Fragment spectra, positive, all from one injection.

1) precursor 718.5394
284.0671,6%
577.5195,100% = C37H69O4+
578.5232,37%
ID: PE 34:1, C39H76NO8P, [M+H]+; phosphatidylethanolamine by its class-specific fragments. RT = 26.2 min

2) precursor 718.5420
245.1060,6%
257.1071,6%
284.0674,18%
329.4072,6%
389.7767,8%
389.8255,10%
389.8731,5%
448.3574,11% = C24H51NO4P+
472.6786,6%
537.8147,6%
546.8001,5%
551.6265,5%
577.5200,100% = C37H69O4+
610.6218,5%
613.4574,5%
624.2395,5%
642.3140,5%
645.6380,12%
ID: Fragments are those of a phosphatidylethanolamine. Mass fits PE 34:1, C39H76NO8P, as [M+H]+. Only the total of carbons and double bonds is known. RT = 22.3 min

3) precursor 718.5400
284.0669,6%
389.8090,4%
577.5201,100% = C37H69O4+
578.5239,37%
ID: Fragments are those of a phosphatidylethanolamine. Mass fits PE 34:1, C39H76NO8P, as [M+H]+. Only the total of carbons and double bonds is known. RT = 25.9 min

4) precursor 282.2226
89.8978,5%
133.0657,10%
134.0970,69% = C9H12N+
135.1004,6%
135.1174,5% = C10H15+
148.1131,7% = C10H14N+
149.1329,6% = C11H17+
170.0971,47% = C12H12N+
175.0758,12%
177.1645,5% = C13H21+
201.8215,5%
226.1598,100% = C16H20N+ (C4H8 lost)
227.1628,14%
247.2430,66%
250.0077,5%
257.1700,6%
257.2163,5%
282.2226,71% = C20H28N+ precursor
ID: Likely formula C20H27N ([M+H]+, ion C20H28N+). Likely class: Benzene and substituted derivatives. Confidence 0.97. RT = 30.1 min.
Chance of each structure for C20H27N [M+H]+: DBDPA, CC(C)(C)c1ccc(Nc2ccc(C(C)(C)C)cc2)cc1 0.28; something else 0.72

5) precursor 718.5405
257.2341,5%
284.0671,14%
329.4084,6%
389.8246,9%
401.1935,4%
418.7164,5%
448.3601,6%
456.7611,4%
472.6947,4%
533.0982,4%
577.5201,100% = C37H69O4+
645.6403,9%
ID: Fragments are those of a phosphatidylethanolamine. Mass fits PE 34:1, C39H76NO8P, as [M+H]+. RT = 23.2 min

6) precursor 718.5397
284.0661,5%
389.8147,4%
577.5200,100% = C37H69O4+
578.5239,38%
ID: Fragments are those of a phosphatidylethanolamine. Mass fits PE 34:1, C39H76NO8P, as [M+H]+. RT = 26.4 min

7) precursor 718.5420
208.0091,5%
257.2162,6%
284.0665,16%
323.1080,5%
329.3874,6%
370.1848,6%
389.8340,14%
418.7241,8%
448.3322,6%
472.7004,6%
491.8911,5%
500.0527,5%
537.8292,6%
560.7093,6%
577.5201,100% = C37H69O4+
578.5236,33%
645.5980,10%
674.1502,5%
ID: [M+H]+ of PE 34:1, C39H76NO8P (rule-based lipid annotation). RT = 22.3 min

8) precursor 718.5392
202.2604,8%
252.2039,6%
257.0471,4%
257.1592,6%
257.1992,5%
284.0670,15%
329.4063,6%
389.7969,5%
389.8472,6%
453.5287,4%
523.0534,5%
537.7111,6%
577.5198,100% = C37H69O4+
645.6316,9%
ID: Level 3: PE 34:1 | C39H76NO8P | [M+H]+. RT = 23.3 min

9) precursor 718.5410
252.2343,5%
257.1486,5%
257.1754,7% = C14H25O4+
284.0668,13%
389.7971,10%
411.2370,5%
418.6879,4%
448.4140,7% = C29H54NO2+
577.5205,100% = C37H69O4+
645.7162,9%
ID: Fragments are those of a phosphatidylethanolamine. Mass fits PE 34:1, C39H76NO8P, as [M+H]+. RT = 23.5 min

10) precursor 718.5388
284.0669,11%
389.8025,8%
577.5197,100% = C37H69O4+
645.6986,8%
ID: [M+H]+ of PE 34:1, C39H76NO8P (rule-based lipid annotation). RT = 24.2 min

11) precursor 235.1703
51.0069,5%
52.0757,5%
53.9438,5%
63.0482,6%
67.8812,4%
79.1092,5%
87.9145,4%
88.0542,5%
89.8922,5%
89.8939,6%
158.8386,5%
175.7962,6%
179.1074,100% = C11H15O2+ (C4H8 lost)
180.1108,10%
195.9068,5%
202.2605,13%
ID: The ion is C15H23O2+. Confidence 0.91. RT = 22.3 min

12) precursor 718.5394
284.0666,9%
389.7974,4%
389.8150,6%
389.8371,6%
418.7025,4%
577.5201,100% = C37H69O4+
578.5234,40%
645.6755,6%
ID: Fragments are those of a phosphatidylethanolamine. Mass fits PE 34:1, C39H76NO8P, as [M+H]+. RT = 24.0 min

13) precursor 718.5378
257.1865,4%
284.0668,12%
389.8096,10%
418.7003,6%
448.3966,5%
577.5198,100% = C37H69O4+
645.6868,10%
ID: [M+H]+ of PE 34:1, C39H76NO8P (rule-based lipid annotation). RT = 23.4 min

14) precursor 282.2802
89.8952,5%
95.0862,9% = C7H11+
133.0654,8%
135.1175,8% = C10H15+
149.1332,12% = C11H17+
163.1488,7%
175.0763,15%
177.1646,10%
191.1802,10%
226.2164,4% = C14H28NO+ (C4H8 lost)
247.2430,100% = C18H31+ (H2O + NH3 lost)
252.2429,5%
257.1804,5%
257.1987,5%
ID: The ion is C18H36NO+. Confidence 1.00. RT = 29.8 min

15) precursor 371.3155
101.0598,27% = C5H9O2+
111.0442,42% = C6H7O2+
129.0546,100% = C6H9O3+
147.0652,53% = C6H11O4+
241.1800,22% = C14H25O3+
257.1086,5%
257.1733,5%
259.1902,45% = C14H27O4+
284.0654,13%
329.4016,4%
ID: [M+H]+ of C22H42O4. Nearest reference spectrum Di(2-ethylhexyl) adipate, CCCCC(CC)COC(=O)CCCCC(=O)OCC(CC)CCCC; the fit is partial, so an isomer is as likely. Compound class: Fatty Acyls. RT = 34.5 min

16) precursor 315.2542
121.1018,7% = C9H13+
139.1123,12% = C9H15O+
185.1178,8% = C10H17O3+
203.1285,98% = C10H19O4+
259.1911,100% = C14H27O4+ (C4H8 lost)
279.2328,6%
284.0672,6%
ID: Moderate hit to Dibutyl sebacate, CCCCOC(=O)CCCCCCCCC(=O)OCCCC; C18H34O4 as [M+H]+. The formula is firmer than the structure. Compound class: Fatty Acyls. RT = 29.6 min

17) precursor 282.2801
95.0861,6% = C7H11+
109.1018,5% = C8H13+
121.1020,4% = C9H13+
135.1175,9% = C10H15+
149.1331,13% = C11H17+
163.1488,13%
177.1646,9%
191.1803,6%
247.2429,100% = C18H31+ (H2O + NH3 lost)
248.2462,17%
ID: The ion is C18H36NO+. Likely class: Fatty Acyls. Confidence 1.00. RT = 29.9 min

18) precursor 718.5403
284.0666,11%
389.8083,8%
448.3889,5%
577.5200,100% = C37H69O4+
578.5233,37%
645.6796,8%
ID: Level 3: PE 34:1 | C39H76NO8P | [M+H]+. Sum composition; the individual chains are not resolved. RT = 24.0 min

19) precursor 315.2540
121.1019,5% = C9H13+
139.1124,10% = C9H15O+
149.0968,5% = C10H13O+
185.1181,9% = C10H17O3+
203.1285,86% = C10H19O4+
259.1911,100% = C14H27O4+ (C4H8 lost)
279.2325,8%
284.0670,7%
ID: Level 3: C18H34O4 | [M+H]+ | Dibutyl sebacate or isomer | CCCCOC(=O)CCCCCCCCC(=O)OCCCC. RT = 29.7 min

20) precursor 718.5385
284.0669,4%
577.5198,100% = C37H69O4+
578.5234,35%
ID: Lipid: PE 34:1 (C39H76NO8P, [M+H]+). RT = 27.2 min

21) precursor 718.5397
284.0672,6%
577.5200,100% = C37H69O4+
578.5233,41%
645.6279,4%
ID: PE 34:1, C39H76NO8P, [M+H]+; phosphatidylethanolamine by its class-specific fragments. RT = 26.1 min

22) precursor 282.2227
134.0970,57% = C9H12N+
135.1006,5%
148.1128,5% = C10H14N+
170.0971,47% = C12H12N+
171.1005,7%
175.0759,5%
210.1286,7% = C15H16N+ (C5H12 lost)
226.1598,100% = C16H20N+ (C4H8 lost)
227.1635,12%
247.2430,20%
282.2224,68% = C20H28N+ precursor
ID: Likely formula C20H27N ([M+H]+, ion C20H28N+). Confidence 0.98. RT = 30.1 min.
Chance of each structure for C20H27N [M+H]+: DBDPA, CC(C)(C)c1ccc(Nc2ccc(C(C)(C)C)cc2)cc1 0.29; something else 0.71

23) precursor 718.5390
202.2573,7%
228.7539,4%
252.2199,6%
257.1419,4%
257.2640,5%
284.0672,12%
418.7162,4%
448.3879,5%
472.6962,8%
537.8240,5%
577.5201,100% = C37H69O4+
645.6778,10%
ID: Fragments are those of a phosphatidylethanolamine. Mass fits PE 34:1, C39H76NO8P, as [M+H]+. RT = 23.4 min

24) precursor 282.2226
134.0971,60% = C9H12N+
148.1129,6% = C10H14N+
149.1203,5%
170.0971,43% = C12H12N+
171.1003,4%
226.1598,100% = C16H20N+ (C4H8 lost)
227.1633,14%
247.2431,28%
282.2224,63% = C20H28N+ precursor
ID: Likely formula C20H27N ([M+H]+, ion C20H28N+). Likely class: Benzene and substituted derivatives. Confidence 0.99. RT = 30.1 min.
Chance of each structure for C20H27N [M+H]+: DBDPA, CC(C)(C)c1ccc(Nc2ccc(C(C)(C)C)cc2)cc1 0.29; something else 0.71

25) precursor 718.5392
284.0671,6%
577.5197,100% = C37H69O4+
578.5237,37%
645.6857,4%
ID: PE 34:1, C39H76NO8P, [M+H]+; phosphatidylethanolamine by its class-specific fragments. RT = 26.0 min

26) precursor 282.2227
134.0971,55% = C9H12N+
135.1005,5%
148.1124,4% = C10H14N+
149.1210,4%
170.0971,48% = C12H12N+
171.1007,5%
210.1288,6% = C15H16N+ (C5H12 lost)
226.1597,100% = C16H20N+ (C4H8 lost)
227.1631,15%
247.2428,21%
282.2225,62% = C20H28N+ precursor
ID: Likely formula C20H27N ([M+H]+, ion C20H28N+). Likely class: Benzene and substituted derivatives. Confidence 0.99. RT = 30.2 min.
Chance of each structure for C20H27N [M+H]+: DBDPA, CC(C)(C)c1ccc(Nc2ccc(C(C)(C)C)cc2)cc1 0.29; something else 0.71

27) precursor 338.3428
121.1020,4% = C9H13+
135.1176,9% = C10H15+
149.1330,9% = C11H17+
163.1487,7% = C12H19+
177.1646,7% = C13H21+
191.1802,5%
198.1857,5% = C12H24NO+
205.1961,5%
212.2017,5% = C13H26NO+
226.2175,5% = C14H28NO+
240.2329,6% = C15H30NO+ (C7H14 lost)
247.2426,5%
254.2480,5% = C16H32NO+ (C6H12 lost)
268.2641,5% = C17H34NO+ (C5H10 lost)
282.2799,6% = C18H36NO+ (C4H8 lost)
284.0674,6%
303.3054,100% = C22H39+ (H2O + NH3 lost)
304.3089,23%
ID: The ion is C22H44NO+. Confidence 1.00. RT = 36.7 min

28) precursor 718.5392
202.2596,6%
284.0668,11%
389.8243,7%
448.3937,5% = C25H55NO3P+
472.6930,5%
577.5197,100% = C37H69O4+
578.5231,30%
645.6832,4%
ID: Lipid: PE 34:1 (C39H76NO8P, [M+H]+). RT = 23.9 min

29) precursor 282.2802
95.0860,8% = C7H11+
109.1017,5% = C8H13+
121.1017,4% = C9H13+
135.1174,10% = C10H15+
149.1331,14% = C11H17+
163.1487,12%
177.1644,10%
191.1801,6%
247.2428,100% = C18H31+ (H2O + NH3 lost)
248.2462,18%
ID: The ion is C18H36NO+. Likely class: Fatty Acyls. Confidence 1.00. RT = 29.9 min

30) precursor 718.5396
284.0667,5%
577.5201,100% = C37H69O4+
578.5243,38%
ID: Lipid: PE 34:1 (C39H76NO8P, [M+H]+). Only the total of carbons and double bonds is known. RT = 26.5 min

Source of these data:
Source given for the study: Actinobacteria
Study: Awakening ancient polar Actinobacteria: diversity, evolution and specialized metabolite potential
MassIVE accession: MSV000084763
